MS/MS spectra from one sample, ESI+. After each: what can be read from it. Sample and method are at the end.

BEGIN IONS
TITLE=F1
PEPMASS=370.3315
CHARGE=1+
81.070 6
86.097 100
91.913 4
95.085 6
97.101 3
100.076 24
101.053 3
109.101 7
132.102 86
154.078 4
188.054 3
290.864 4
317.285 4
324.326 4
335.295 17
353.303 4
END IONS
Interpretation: The ion is C22H44NO3+. Likely class: Carboxylic acids and derivatives. Confidence 1.00. RT 6.6 min.
Assigned peaks: 335.295 C22H39O2+ loss of H2O + NH3; 324.326 C21H42NO+ loss of CH2O2; 317.285 C22H37O+ loss of 2 H2O + NH3; 132.102 C6H14NO2+; 109.101 C8H13+; 100.076 C5H10NO+; 95.085 C7H11+; 86.097 C5H12N+; 81.070 C6H9+

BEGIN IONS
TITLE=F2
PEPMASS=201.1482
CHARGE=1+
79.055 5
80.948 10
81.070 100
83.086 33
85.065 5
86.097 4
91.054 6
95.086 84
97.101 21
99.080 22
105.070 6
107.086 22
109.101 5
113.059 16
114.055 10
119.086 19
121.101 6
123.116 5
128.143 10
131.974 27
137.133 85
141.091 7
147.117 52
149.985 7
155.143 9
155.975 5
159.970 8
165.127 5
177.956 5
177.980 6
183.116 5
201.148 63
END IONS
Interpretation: Ion C11H21O3+, likely [M+H]+ of C11H20O3; structure open. Confidence 0.87. RT 3.4 min.
Assigned peaks: 201.148 C11H21O3+ (precursor); 165.127 C11H17O+ loss of 2 H2O; 155.143 C10H19O+ loss of CH2O2; 147.117 C11H15+ loss of 3 H2O; 141.091 C8H13O2+ loss of C3H8O; 137.133 C10H17+ loss of CH2O2 + H2O; 123.116 C9H15+ loss of C2H6O3; 121.101 C9H13+ loss of C2H8O3; 119.086 C9H11+ loss of C2H10O3; 113.059 C6H9O2+ loss of C5H12O; 109.101 C8H13+ loss of C3H8O3; 107.086 C8H11+ loss of C3H10O3; 105.070 C8H9+ loss of C3H12O3; 99.080 C6H11O+; 97.101 C7H13+; 95.086 C7H11+; 91.054 C7H7+; 85.065 C5H9O+; 83.086 C6H11+; 81.070 C6H9+; 79.055 C6H7+
Chance of each structure for C11H20O3 [M+H]+: 9-acetyl pelargonic acid, CC(=O)CCCCCCCCC(=O)O (0.23); something else (0.77)

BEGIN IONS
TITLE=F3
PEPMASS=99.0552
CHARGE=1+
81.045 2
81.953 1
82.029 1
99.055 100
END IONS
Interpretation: Ion C4H7N2O+, likely [M+H]+ of C4H6N2O; structure open. Confidence 0.95. RT 6.3 min.
Assigned peaks: 99.055 C4H7N2O+ (precursor); 82.029 C4H4NO+ loss of NH3; 81.045 C4H5N2+ loss of H2O
Chance of each structure for C4H6N2O [M+H]+: 1H-imidazol-5-ylmethanol, OCc1cnc[nH]1 (0.26); something else (0.74)

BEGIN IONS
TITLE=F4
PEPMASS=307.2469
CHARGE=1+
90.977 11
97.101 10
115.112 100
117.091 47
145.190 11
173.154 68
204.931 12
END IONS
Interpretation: Ion C16H35O5+, likely [M+H]+ of C16H34O5; structure open. Likely class: Organooxygen compounds. Confidence 0.95. RT 4.2 min.
Assigned peaks: 173.154 C10H21O2+; 117.091 C6H13O2+; 115.112 C7H15O+; 97.101 C7H13+

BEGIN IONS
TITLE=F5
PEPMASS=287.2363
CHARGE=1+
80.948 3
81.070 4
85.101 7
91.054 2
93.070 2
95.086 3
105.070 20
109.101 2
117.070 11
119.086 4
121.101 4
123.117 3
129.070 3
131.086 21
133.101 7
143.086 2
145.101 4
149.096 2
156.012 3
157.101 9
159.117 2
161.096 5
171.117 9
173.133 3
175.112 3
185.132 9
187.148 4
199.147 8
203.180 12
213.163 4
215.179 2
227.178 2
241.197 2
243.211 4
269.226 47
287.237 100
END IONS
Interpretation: The ion is C20H31O+. Confidence 1.00. RT 6.4 min.
Assigned peaks: 287.237 C20H31O+ (precursor); 269.226 C20H29+ loss of H2O; 243.211 C18H27+ loss of C2H4O; 215.179 C16H23+ loss of C4H8O; 203.180 C15H23+ loss of C5H8O; 199.147 C15H19+ loss of C5H12O; 187.148 C14H19+; 185.132 C14H17+; 175.112 C12H15O+; 173.133 C13H17+; 171.117 C13H15+; 161.096 C11H13O+; 159.117 C12H15+; 157.101 C12H13+; 149.096 C10H13O+; 145.101 C11H13+; 143.086 C11H11+; 133.101 C10H13+; 131.086 C10H11+; 129.070 C10H9+; 123.117 C9H15+; 121.101 C9H13+; 119.086 C9H11+; 117.070 C9H9+; 109.101 C8H13+; 105.070 C8H9+; 95.086 C7H11+; 93.070 C7H9+; 91.054 C7H7+; 85.101 C6H13+; 81.070 C6H9+

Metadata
Organism or sample type: Homo sapiens
Mass spectrometer: Q Exactive
Method: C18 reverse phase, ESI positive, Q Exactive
Clinical group: no disease reported
Material: tooth powder
Extract: methanol-water (1:1)
Dataset: phase2 1000 teeth
